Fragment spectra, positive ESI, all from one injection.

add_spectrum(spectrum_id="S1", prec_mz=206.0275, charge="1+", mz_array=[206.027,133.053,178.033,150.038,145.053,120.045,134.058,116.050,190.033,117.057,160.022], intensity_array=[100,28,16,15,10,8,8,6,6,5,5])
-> Ion C10H8NO2S+, likely [M+H]+ of C10H7NO2S; structure open. Confidence 0.83. tR 93 s.
Chance of each structure for C10H7NO2S [M+H]+: O=Cc1csc(-c2ccccc2O)n1: 18%; 4-(3-hydroxy-2-pyridinyl)thiophene-2-carbaldehyde, O=Cc1cc(-c2ncccc2O)cs1: 6%; 5-(3-hydroxy-2-pyridinyl)thiophene-2-carbaldehyde, O=Cc1ccc(-c2ncccc2O)s1: 5%; 4-(5-hydroxy-2-pyridinyl)thiophene-2-carbaldehyde, O=Cc1cc(-c2ccc(O)cn2)cs1: 3%; other: 68%
Assigned peaks: 116.050: C8H6N+ loss of C2H2O2S; 120.045: C7H6NO+ loss of C3H2OS; 150.038: C8H8NS+ loss of C2O2; 160.022: C9H6NS+ loss of CH2O2; 178.033: C9H8NOS+ loss of CO; 206.027: precursor

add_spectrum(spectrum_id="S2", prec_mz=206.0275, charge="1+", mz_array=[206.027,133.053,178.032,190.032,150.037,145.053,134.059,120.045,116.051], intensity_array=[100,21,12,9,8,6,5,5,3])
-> Ion C10H8NO2S+, likely [M+H]+ of C10H7NO2S; structure open. Confidence 0.84. tR 138 s.
Chance of each structure for C10H7NO2S [M+H]+: O=Cc1csc(-c2ccccc2O)n1: 18%; 4-(3-hydroxy-2-pyridinyl)thiophene-2-carbaldehyde, O=Cc1cc(-c2ncccc2O)cs1: 6%; 5-(3-hydroxy-2-pyridinyl)thiophene-2-carbaldehyde, O=Cc1ccc(-c2ncccc2O)s1: 5%; 4-(5-hydroxy-2-pyridinyl)thiophene-2-carbaldehyde, O=Cc1cc(-c2ccc(O)cn2)cs1: 3%; other: 68%
Assigned peaks: 116.051: C8H6N+ loss of C2H2O2S; 120.045: C7H6NO+ loss of C3H2OS; 134.059: C8H8NO+ loss of C2OS; 150.037: C8H8NS+ loss of C2O2; 178.032: C9H8NOS+ loss of CO; 206.027: precursor

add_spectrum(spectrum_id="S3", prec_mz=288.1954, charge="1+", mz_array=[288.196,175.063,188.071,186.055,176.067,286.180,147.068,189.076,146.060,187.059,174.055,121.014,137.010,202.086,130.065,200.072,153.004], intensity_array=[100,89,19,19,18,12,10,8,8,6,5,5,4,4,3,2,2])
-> Ion formula C18H26NO2+; adduct and structure open. Class: Quinolines and derivatives. Confidence 1.00. tR 657 s.
Assigned peaks: 146.060: C9H8NO+ loss of C9H18O; 174.055: C10H8NO2+ loss of C8H18; 188.071: C11H10NO2+ loss of C7H16; 288.196: precursor

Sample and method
Instrument: impact
Sample: run type: blank
Dataset: Burkholderia trimethoprim LB
